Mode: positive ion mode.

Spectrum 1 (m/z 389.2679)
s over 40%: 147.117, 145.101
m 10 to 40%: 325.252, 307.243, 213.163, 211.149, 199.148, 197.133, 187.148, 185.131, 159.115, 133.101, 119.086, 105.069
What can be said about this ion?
The ion is C24H37O4+. Class: Steroids and steroid derivatives. Estimated probability 1.00. Elutes at 6.0 min.
Fragment ions: 105.069: C8H9+; 119.086: C9H11+; 133.101: C10H13+; 145.101: C11H13+; 147.117: C11H15+; 187.148: C14H19+; 197.133: C15H17+; 199.148: C15H19+; 211.149: C16H19+; 213.163: C16H21+; 307.243: C23H31+ (CH6O4 lost); 325.252: C23H33O+ (CH2O2 + H2O lost)

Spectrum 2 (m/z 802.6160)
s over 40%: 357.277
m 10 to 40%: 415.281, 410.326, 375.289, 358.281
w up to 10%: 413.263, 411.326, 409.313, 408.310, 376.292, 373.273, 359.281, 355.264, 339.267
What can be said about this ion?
The ion is C48H84NO8+. Another ion of the same compound would help confirm this. Estimated probability 0.93. Elutes at 6.2 min.
Fragment ions: 339.267: C24H35O+; 357.277: C24H37O2+; 375.289: C24H39O3+; 408.310: C24H42NO4+; 410.326: C24H44NO4+

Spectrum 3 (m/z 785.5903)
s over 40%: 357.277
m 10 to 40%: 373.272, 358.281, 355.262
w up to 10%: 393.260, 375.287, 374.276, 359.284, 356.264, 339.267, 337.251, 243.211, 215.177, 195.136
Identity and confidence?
The ion is C48H81O8+. Class: Steroids and steroid derivatives. Estimated probability 1.00. Elutes at 6.3 min.
Fragment ions: 337.251: C24H33O+; 339.267: C24H35O+; 355.262: C24H35O2+; 357.277: C24H37O2+; 373.272: C24H37O3+; 375.287: C24H39O3+

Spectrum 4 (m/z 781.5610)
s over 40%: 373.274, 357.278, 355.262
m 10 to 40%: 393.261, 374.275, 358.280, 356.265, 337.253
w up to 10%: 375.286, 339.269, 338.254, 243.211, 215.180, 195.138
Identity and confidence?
The ion is C48H77O8+. Class: Steroids and steroid derivatives. Estimated probability 0.98. Elutes at 6.3 min.
Fragment ions: 337.253: C24H33O+; 339.269: C24H35O+; 355.262: C24H35O2+; 357.278: C24H37O2+; 373.274: C24H37O3+; 393.261: C23H37O5+

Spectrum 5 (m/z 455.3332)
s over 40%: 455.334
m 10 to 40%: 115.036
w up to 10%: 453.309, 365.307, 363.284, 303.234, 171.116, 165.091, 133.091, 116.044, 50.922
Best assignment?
C24H48NaO6+; most likely C24H48O6 as [M+Na]+. No structure assigned. Estimated probability 0.98. Elutes at 7.4 min.
Fragment ions: 115.036: C3H8NaO3+; 455.334: C24H48NaO6+ (precursor)

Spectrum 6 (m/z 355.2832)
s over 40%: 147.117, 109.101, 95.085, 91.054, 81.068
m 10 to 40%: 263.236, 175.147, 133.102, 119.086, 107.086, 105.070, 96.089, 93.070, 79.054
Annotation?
Ion formula probably C21H39O4+. Estimated probability 0.80. Elutes at 7.7 min.
Fragment ions: 79.054: C6H7+; 91.054: C7H7+; 93.070: C7H9+; 95.085: C7H11+; 105.070: C8H9+; 107.086: C8H11+; 109.101: C8H13+; 119.086: C9H11+; 133.102: C10H13+; 147.117: C11H15+; 263.236: C18H31O+ (C3H8O3 lost)

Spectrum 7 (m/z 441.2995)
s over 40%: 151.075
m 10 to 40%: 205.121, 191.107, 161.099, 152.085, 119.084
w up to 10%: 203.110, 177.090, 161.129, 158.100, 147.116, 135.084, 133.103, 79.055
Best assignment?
The ion is C28H41O4+. Estimated probability 0.97. Elutes at 8.0 min.
Fragment ions: 79.055: C6H7+; 147.116: C11H15+; 151.075: C9H11O2+; 191.107: C12H15O2+
Chance of each structure for C28H40O4 [M+H]+: 13'-carboxy-gamma-tocotrienol, CC(=CCCC(C)=CCCC1(C)CCc2cc(O)c(C)c(C)c2O1)CCC=C(C)C(=O)O 0.07; CC(=CCCC(C)=CCCC1(C)CCc2c(C)c(O)cc(C)c2O1)CCC=C(C)C(=O)O 0.05; other 0.88

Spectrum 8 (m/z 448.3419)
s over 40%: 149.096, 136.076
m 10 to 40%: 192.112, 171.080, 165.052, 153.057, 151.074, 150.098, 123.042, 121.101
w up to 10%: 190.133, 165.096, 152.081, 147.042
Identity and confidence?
The ion is C27H46NO4+. Estimated probability 0.97. Elutes at 8.0 min.
Fragment ions: 121.101: C9H13+; 136.076: C8H10NO+; 149.096: C10H13O+; 153.057: C11H7N+•; 171.080: C12H11O+

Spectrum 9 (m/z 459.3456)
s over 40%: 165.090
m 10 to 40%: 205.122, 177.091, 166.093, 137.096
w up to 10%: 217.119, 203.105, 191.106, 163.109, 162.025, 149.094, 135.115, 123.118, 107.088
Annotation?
The ion is C29H47O4+. Class: Prenol lipids. Estimated probability 0.98. Elutes at 8.3 min.
Fragment ions: 137.096: C9H13O+; 165.090: C10H13O2+; 177.091: C11H13O2+; 191.106: C12H15O2+; 205.122: C13H17O2+

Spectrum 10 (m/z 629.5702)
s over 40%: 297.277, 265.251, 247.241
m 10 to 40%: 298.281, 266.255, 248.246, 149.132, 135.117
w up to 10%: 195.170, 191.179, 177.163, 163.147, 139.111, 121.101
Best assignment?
The ion is C38H77O6+. Class: Fatty Acyls. Estimated probability 0.99. Elutes at 8.3 min.
Fragment ions: 121.101: C9H13+; 135.117: C10H15+; 139.111: C9H15O+; 149.132: C11H17+; 163.147: C12H19+; 177.163: C13H21+; 191.179: C14H23+; 247.241: C18H31+; 265.251: C18H33O+; 297.277: C19H37O2+

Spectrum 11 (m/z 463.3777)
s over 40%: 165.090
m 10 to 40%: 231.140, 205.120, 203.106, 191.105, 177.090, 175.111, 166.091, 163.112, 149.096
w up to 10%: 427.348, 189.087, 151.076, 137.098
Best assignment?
C29H51O4+; most likely C29H50O4 as [M+H]+. No structure assigned. Class: Prenol lipids. Estimated probability 0.95. Elutes at 8.5 min.
Fragment ions: 149.096: C10H13O+; 151.076: C9H11O2+; 163.112: C11H15O+; 165.090: C10H13O2+; 175.111: C12H15O+; 177.090: C11H13O2+; 203.106: C13H15O2+
Chance of each structure for C29H50O4 [M+H]+: Cc1c(C)c2c(c(C)c1O)CCC(C)(CCCC(C)CCCC(C)(O)CCCC(C)(C)O)O2 0.22; Cc1c(C)c2c(c(C)c1O)CCC(C)(CCCC(C)CC(O)CC(C)CCCC(C)(C)O)O2 0.05; CC1=C(C)C(=O)C(CCC(C)(O)CCCC(C)CCCC(C)CCCC(C)CO)=C(C)C1=O 0.04; other 0.69

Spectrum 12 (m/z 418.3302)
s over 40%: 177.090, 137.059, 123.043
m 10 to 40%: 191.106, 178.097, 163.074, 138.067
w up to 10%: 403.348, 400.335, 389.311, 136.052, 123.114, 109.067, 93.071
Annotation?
The ion is C26H44NO3+. Class: Phenols. Estimated probability 0.97. Elutes at 8.8 min.
Fragment ions: 123.043: C7H7O2+; 137.059: C8H9O2+; 138.067: C8H10O2+•; 163.074: C10H11O2+; 177.090: C11H13O2+; 191.106: C12H15O2+

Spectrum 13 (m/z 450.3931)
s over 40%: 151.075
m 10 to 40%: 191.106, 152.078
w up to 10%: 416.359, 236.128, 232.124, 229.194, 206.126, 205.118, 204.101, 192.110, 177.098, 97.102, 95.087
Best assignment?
The ion is C28H52NO3+. Class: Prenol lipids. Estimated probability 0.93. Elutes at 8.9 min.
Fragment ions: 151.075: C9H11O2+; 191.106: C12H15O2+

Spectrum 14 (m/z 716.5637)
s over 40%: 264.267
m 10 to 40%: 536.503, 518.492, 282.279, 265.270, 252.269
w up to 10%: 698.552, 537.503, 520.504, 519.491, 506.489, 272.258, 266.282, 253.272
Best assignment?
C40H78NO9+; most likely C40H77NO9 as [M+H]+. No structure assigned. Class: Sphingolipids. Estimated probability 1.00. Elutes at 10.3 min.
Fragment ions: 252.269: C17H34N+; 264.267: C18H34N+; 272.258: C16H34NO2+; 282.279: C18H36NO+; 518.492: C34H64NO2+; 519.491: C38H63+; 536.503: C34H66NO3+; 698.552: C40H76NO8+ (H2O lost)

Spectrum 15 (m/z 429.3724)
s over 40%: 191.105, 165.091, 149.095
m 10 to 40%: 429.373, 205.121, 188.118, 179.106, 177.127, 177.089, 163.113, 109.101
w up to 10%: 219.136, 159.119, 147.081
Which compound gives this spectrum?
The ion is C29H49O2+. Estimated probability 0.96. Elutes at 10.3 min.
Fragment ions: 109.101: C8H13+; 147.081: C10H11O+; 149.095: C10H13O+; 165.091: C10H13O2+; 177.127: C12H17O+; 179.106: C11H15O2+; 429.373: C29H49O2+ (precursor)

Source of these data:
Organism: Mus musculus
Mass spectrometer: maXis
Preparation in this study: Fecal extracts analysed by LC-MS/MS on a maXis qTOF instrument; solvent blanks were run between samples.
Material: feces
Treatment: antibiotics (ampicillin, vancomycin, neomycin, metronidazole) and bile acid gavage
Time: before antibiotics
Method: maXis qTOF, LC-MS/MS
Study: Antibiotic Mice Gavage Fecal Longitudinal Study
